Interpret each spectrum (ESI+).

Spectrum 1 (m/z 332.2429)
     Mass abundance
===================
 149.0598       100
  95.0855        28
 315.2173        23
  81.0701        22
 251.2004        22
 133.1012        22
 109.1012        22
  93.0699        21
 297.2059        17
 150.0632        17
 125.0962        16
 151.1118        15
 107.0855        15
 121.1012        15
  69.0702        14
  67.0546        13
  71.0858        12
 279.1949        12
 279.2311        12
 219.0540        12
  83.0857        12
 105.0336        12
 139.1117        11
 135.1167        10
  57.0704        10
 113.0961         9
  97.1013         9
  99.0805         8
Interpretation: Tentative composition C17H34NO5+. Eluted at 3.5 min.
Fragment ions: 57.0704 C4H9+; 67.0546 C5H7+; 69.0702 C5H9+; 71.0858 C5H11+; 81.0701 C6H9+; 83.0857 C6H11+; 93.0699 C7H9+; 95.0855 C7H11+; 97.1013 C7H13+; 99.0805 C6H11O+; 105.0336 C7H5O+; 107.0855 C8H11+; 109.1012 C8H13+; 113.0961 C7H13O+; 121.1012 C9H13+; 125.0962 C8H13O+; 133.1012 C10H13+ loss of C7H21NO5; 135.1167 C10H15+ loss of C7H19NO5; 139.1117 C9H15O+ loss of C8H19NO4; 149.0598 C9H9O2+ loss of C8H25NO3; 151.1118 C10H15O+ loss of C7H19NO4; 251.2004 C16H27O2+ loss of CH7NO3; 279.1949 C17H27O3+ loss of 2 H2O + NH3; 297.2059 C17H29O4+ loss of H2O + NH3; 315.2173 C17H31O5+ loss of NH3

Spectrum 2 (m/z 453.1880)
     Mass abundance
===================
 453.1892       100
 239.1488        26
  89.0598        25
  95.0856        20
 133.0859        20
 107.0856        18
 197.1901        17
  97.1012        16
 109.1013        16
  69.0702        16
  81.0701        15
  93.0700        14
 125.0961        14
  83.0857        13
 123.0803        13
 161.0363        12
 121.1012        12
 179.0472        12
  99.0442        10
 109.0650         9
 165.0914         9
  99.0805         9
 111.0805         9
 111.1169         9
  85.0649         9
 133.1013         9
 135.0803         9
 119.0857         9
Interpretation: Likely formula C24H30O7 ([M+Na]+, ion C24H30NaO7+). Another ion of the same compound would help confirm this. Eluted at 3.7 min.
Fragment ions: 69.0702 C5H9+; 81.0701 C6H9+; 83.0857 C6H11+; 85.0649 C5H9O+; 93.0700 C7H9+; 95.0856 C7H11+; 97.1012 C7H13+; 99.0442 C5H7O2+; 99.0805 C6H11O+; 107.0856 C8H11+; 109.0650 C7H9O+; 109.1013 C8H13+; 111.0805 C7H11O+; 111.1169 C8H15+; 119.0857 C9H11+; 121.1012 C9H13+; 123.0803 C8H11O+; 125.0961 C8H13O+; 133.1013 C10H13+; 135.0803 C9H11O+; 165.0914 C10H13O2+; 179.0472 C11H8NaO+; 197.1901 C13H25O+; 239.1488 C10H23O6+; 453.1892 C24H30NaO7+ (precursor)

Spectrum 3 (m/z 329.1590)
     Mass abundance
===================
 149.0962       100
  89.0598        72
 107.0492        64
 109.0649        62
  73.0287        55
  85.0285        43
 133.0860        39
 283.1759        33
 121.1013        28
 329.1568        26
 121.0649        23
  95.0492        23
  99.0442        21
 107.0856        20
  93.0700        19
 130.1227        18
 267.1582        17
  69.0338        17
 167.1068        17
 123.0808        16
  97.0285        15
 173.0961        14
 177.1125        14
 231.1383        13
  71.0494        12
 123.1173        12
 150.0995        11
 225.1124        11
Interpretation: Likely formula C16H24O7 ([M+H]+, ion C16H25O7+). Eluted at 1.8 min.
Fragment ions: 69.0338 C4H5O+; 71.0494 C4H7O+; 73.0287 C3H5O2+; 85.0285 C4H5O2+; 89.0598 C4H9O2+; 93.0700 C7H9+; 95.0492 C6H7O+; 97.0285 C5H5O2+; 99.0442 C5H7O2+; 107.0492 C7H7O+; 107.0856 C8H11+; 109.0649 C7H9O+; 121.0649 C8H9O+; 121.1013 C9H13+; 123.0808 C8H11O+; 123.1173 C9H15+; 133.0860 C6H13O3+ loss of C10H12O4; 149.0962 C10H13O+ loss of C6H12O6; 167.1068 C10H15O2+ loss of C6H10O5; 173.0961 C12H13O+ loss of C4H12O6; 177.1125 C8H17O4+ loss of C8H8O3; 225.1124 C12H17O4+ loss of C4H8O3; 231.1383 C15H19O2+ loss of CH6O5; 267.1582 C15H23O4+ loss of CH2O3; 329.1568 C16H25O7+ (precursor)

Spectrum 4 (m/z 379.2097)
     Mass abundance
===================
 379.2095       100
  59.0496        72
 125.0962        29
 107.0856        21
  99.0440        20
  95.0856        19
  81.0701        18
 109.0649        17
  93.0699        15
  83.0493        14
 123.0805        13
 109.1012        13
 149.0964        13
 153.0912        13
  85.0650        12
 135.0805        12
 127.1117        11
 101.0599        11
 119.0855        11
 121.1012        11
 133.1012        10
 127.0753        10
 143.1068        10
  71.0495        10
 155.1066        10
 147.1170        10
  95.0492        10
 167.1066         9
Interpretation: Composition C19H32NaO6+; not identified further. Another ion of the same compound would help confirm this. Eluted at 2.7 min.
Fragment ions: 59.0496 C3H7O+; 71.0495 C4H7O+; 81.0701 C6H9+; 83.0493 C5H7O+; 85.0650 C5H9O+; 93.0699 C7H9+; 95.0492 C6H7O+; 95.0856 C7H11+; 99.0440 C5H7O2+; 101.0599 C5H9O2+; 107.0856 C8H11+; 109.0649 C7H9O+; 109.1012 C8H13+; 119.0855 C9H11+; 121.1012 C9H13+; 123.0805 C8H11O+; 125.0962 C8H13O+; 127.0753 C7H11O2+; 127.1117 C8H15O+; 133.1012 C10H13+; 135.0805 C9H11O+; 143.1068 C8H15O2+; 147.1170 C11H15+; 149.0964 C10H13O+; 153.0912 C9H13O2+; 155.1066 C9H15O2+; 167.1066 C10H15O2+; 379.2095 C19H32NaO6+ (precursor)

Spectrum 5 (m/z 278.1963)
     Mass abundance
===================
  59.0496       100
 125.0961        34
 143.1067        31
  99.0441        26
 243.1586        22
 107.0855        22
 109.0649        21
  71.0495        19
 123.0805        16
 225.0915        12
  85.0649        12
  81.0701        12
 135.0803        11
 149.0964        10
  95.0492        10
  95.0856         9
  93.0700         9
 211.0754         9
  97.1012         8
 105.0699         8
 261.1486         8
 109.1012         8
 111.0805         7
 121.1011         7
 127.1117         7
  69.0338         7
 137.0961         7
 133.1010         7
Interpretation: Likely formula C13H24O5 ([M+NH4]+, ion C13H28NO5+). Eluted at 2.2 min.
Fragment ions: 59.0496 C3H7O+; 69.0338 C4H5O+; 71.0495 C4H7O+; 81.0701 C6H9+ loss of C7H19NO5; 85.0649 C5H9O+ loss of C8H19NO4; 93.0700 C7H9+ loss of C6H19NO5; 95.0492 C6H7O+ loss of C7H21NO4; 95.0856 C7H11+ loss of C6H17NO5; 97.1012 C7H13+ loss of C6H15NO5; 99.0441 C5H7O2+ loss of C8H21NO3; 105.0699 C8H9+ loss of C5H19NO5; 107.0855 C8H11+ loss of C5H17NO5; 109.0649 C7H9O+ loss of C6H19NO4; 109.1012 C8H13+ loss of C5H15NO5; 111.0805 C7H11O+ loss of C6H17NO4; 121.1011 C9H13+ loss of C4H15NO5; 123.0805 C8H11O+ loss of C5H17NO4; 125.0961 C8H13O+ loss of C5H15NO4; 127.1117 C8H15O+ loss of C5H13NO4; 133.1010 C10H13+ loss of C3H15NO5; 135.0803 C9H11O+ loss of C4H17NO4; 137.0961 C9H13O+ loss of C4H15NO4; 143.1067 C8H15O2+ loss of C5H13NO3; 149.0964 C10H13O+ loss of C3H15NO4; 243.1586 C13H23O4+ loss of H2O + NH3

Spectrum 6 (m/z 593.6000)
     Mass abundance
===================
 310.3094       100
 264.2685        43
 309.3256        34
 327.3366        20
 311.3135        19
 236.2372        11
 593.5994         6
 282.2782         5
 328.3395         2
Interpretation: Likely formula C38H76N2O2 ([M+H]+, ion C38H77N2O2+). Eluted at 7.1 min.
Structure candidates for C38H76N2O2 [M+H]+, most likely first: CCCCCCCCCCCCCCCCCC(=O)NCCNC(=O)CCCCCCCCCCCCCCCCC 0.43; N-(2-aminoethyl)-N-octadecanoyloctadecanamide, CCCCCCCCCCCCCCCCCC(=O)N(CCN)C(=O)CCCCCCCCCCCCCCCCC 0.12; not listed 0.45
Fragment ions: 236.2372 C16H30N+; 264.2685 C18H34N+; 282.2782 C18H36NO+; 309.3256 C20H41N2+; 310.3094 C20H40NO+; 327.3366 C20H43N2O+; 593.5994 C38H77N2O2+ (precursor)

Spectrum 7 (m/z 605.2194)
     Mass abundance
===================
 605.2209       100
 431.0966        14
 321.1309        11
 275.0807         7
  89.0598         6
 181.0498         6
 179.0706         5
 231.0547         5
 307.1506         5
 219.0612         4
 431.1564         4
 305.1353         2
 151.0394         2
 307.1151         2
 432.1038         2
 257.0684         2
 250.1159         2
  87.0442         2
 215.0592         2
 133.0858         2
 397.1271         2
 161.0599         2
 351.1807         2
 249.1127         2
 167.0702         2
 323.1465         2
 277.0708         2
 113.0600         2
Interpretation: Likely formula C28H38O13 ([M+Na]+, ion C28H38NaO13+). Eluted at 2.0 min.
Structure candidates for C28H38O13 [M+Na]+, most likely first: Lyoniresinol 9'-glucoside, COc1cc(C2c3c(cc(OC)c(O)c3OC)CC(CO)C2COC2OC(CO)C(O)C(O)C2O)cc(OC)c1O 0.25; COc1cc(C2c3c(cc(OC)c(O)c3OC)CC(CO)C2C2(OC)OC(CO)C(O)C(O)C2O)cc(OC)c1O 0.09; Lyoniresinol 9-glucoside, COc1cc(C2c3c(cc(OC)c(O)c3OC)CC(COC3OC(CO)C(O)C(O)C3O)C2CO)cc(OC)c1O 0.04; not listed 0.62
Fragment ions: 87.0442 C4H7O2+; 89.0598 C4H9O2+; 113.0600 C6H9O2+; 133.0858 C6H13O3+; 151.0394 C8H7O3+; 161.0599 C10H9O2+; 167.0702 C9H11O3+; 179.0706 C10H11O3+; 181.0498 C9H9O4+; 249.1127 C14H17O4+; 277.0708 C14H13O6+; 305.1353 C15H22NaO5+; 307.1151 C14H20NaO6+; 307.1506 C15H24NaO5+; 321.1309 C15H22NaO6+; 323.1465 C15H24NaO6+; 351.1807 C19H27O6+; 397.1271 C20H22NaO7+; 431.0966 C19H20NaO10+ loss of C9H18O3; 431.1564 C19H27O11+ loss of C9H11NaO2; 432.1038 C19H21NaO10+•; 605.2209 C28H38NaO13+ (precursor)

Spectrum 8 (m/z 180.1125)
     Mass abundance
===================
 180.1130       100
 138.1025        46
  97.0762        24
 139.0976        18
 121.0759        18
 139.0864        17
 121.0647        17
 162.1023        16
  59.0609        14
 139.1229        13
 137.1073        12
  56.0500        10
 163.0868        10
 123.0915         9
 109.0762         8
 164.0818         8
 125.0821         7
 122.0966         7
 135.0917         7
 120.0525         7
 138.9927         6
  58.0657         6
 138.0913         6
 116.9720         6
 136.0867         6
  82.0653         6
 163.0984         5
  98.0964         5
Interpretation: Composition C9H14N3O+; not identified further. Eluted at 7.7 min.
Fragment ions: 56.0500 C3H6N+ loss of C6H8N2O; 58.0657 C3H8N+ loss of C6H6N2O; 59.0609 C2H7N2+ loss of C7H7NO; 82.0653 C5H8N+ loss of C4H6N2O; 97.0762 C5H9N2+ loss of C4H5NO; 98.0964 C6H12N+ loss of C3H2N2O; 109.0762 C6H9N2+ loss of C3H5NO; 121.0647 C8H9O+ loss of CH5N3; 121.0759 C7H9N2+ loss of C2H5NO; 122.0966 C8H12N+ loss of CH2N2O; 123.0915 C7H11N2+ loss of C2H3NO; 135.0917 C8H11N2+ loss of CH3NO; 136.0867 C7H10N3+ loss of C2H4O; 137.1073 C8H13N2+ loss of HNCO; 138.0913 C8H12NO+ loss of CH2N2; 138.1025 C7H12N3+ loss of C2H2O; 139.0864 C7H11N2O+ loss of C2H3N; 162.1023 C9H12N3+ loss of H2O; 163.0868 C9H11N2O+ loss of NH3; 164.0818 C8H10N3O+ loss of CH4; 180.1130 C9H14N3O+ (precursor)

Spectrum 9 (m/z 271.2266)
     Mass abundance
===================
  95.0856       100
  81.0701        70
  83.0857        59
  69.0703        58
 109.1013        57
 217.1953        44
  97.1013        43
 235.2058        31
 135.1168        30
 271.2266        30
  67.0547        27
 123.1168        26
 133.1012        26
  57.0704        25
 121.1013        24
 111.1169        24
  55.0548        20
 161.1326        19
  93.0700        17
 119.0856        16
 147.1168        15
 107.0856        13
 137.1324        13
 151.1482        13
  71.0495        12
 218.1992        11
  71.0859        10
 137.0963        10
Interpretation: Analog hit: 8-hydroxy-8-(3-octyloxiran-2-yl)octanoic acid | CCCCCCCCC1OC1C(O)CCCCCCC(=O)O | [M+H-H2O]+ | delta -26.0157 | -C2H2. Ion formula C16H31O3+. The link is tentative. Eluted at 4.1 min.
Fragment ions: 55.0548 C4H7+; 57.0704 C4H9+; 67.0547 C5H7+; 69.0703 C5H9+; 71.0495 C4H7O+; 71.0859 C5H11+; 81.0701 C6H9+ loss of C10H22O3; 83.0857 C6H11+ loss of C10H20O3; 93.0700 C7H9+ loss of C9H22O3; 95.0856 C7H11+ loss of C9H20O3; 97.1013 C7H13+ loss of C9H18O3; 107.0856 C8H11+ loss of C8H20O3; 109.1013 C8H13+ loss of C8H18O3; 111.1169 C8H15+ loss of C8H16O3; 119.0856 C9H11+ loss of C7H20O3; 121.1013 C9H13+ loss of C7H18O3; 123.1168 C9H15+ loss of C7H16O3; 133.1012 C10H13+ loss of C6H18O3; 135.1168 C10H15+ loss of C6H16O3; 137.0963 C9H13O+ loss of C7H18O2; 137.1324 C10H17+ loss of C6H14O3; 147.1168 C11H15+ loss of C5H16O3; 151.1482 C11H19+ loss of C5H12O3; 217.1953 C16H25+ loss of 3 H2O; 235.2058 C16H27O+ loss of 2 H2O; 271.2266 C16H31O3+ (precursor)

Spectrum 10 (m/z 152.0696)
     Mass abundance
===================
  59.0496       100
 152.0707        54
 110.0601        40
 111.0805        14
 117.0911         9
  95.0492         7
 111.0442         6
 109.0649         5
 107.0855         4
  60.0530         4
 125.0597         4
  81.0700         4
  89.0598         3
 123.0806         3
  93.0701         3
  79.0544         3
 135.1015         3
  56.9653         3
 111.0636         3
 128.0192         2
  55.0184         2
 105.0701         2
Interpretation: Likely formula C8H9NO2 ([M+H]+, ion C8H10NO2+). Eluted at 0.8 min.
Structure candidates for C8H9NO2 [M+H]+, most likely first: Acetaminophen, CC(=O)Nc1ccc(O)cc1 0.49; not listed 0.51
Fragment ions: 59.0496 C3H7O+ loss of C5H3NO; 95.0492 C6H7O+ loss of C2H3NO; 109.0649 C7H9O+ loss of HNCO; 110.0601 C6H8NO+ loss of C2H2O; 111.0442 C6H7O2+ loss of C2H3N; 152.0707 C8H10NO2+ (precursor)

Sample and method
Species: Homo sapiens
Instrument: Q Exactive
Material: oral cavity swab
Method: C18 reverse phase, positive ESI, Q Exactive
Time: day 0
Extract: ethanol-water (9:1)
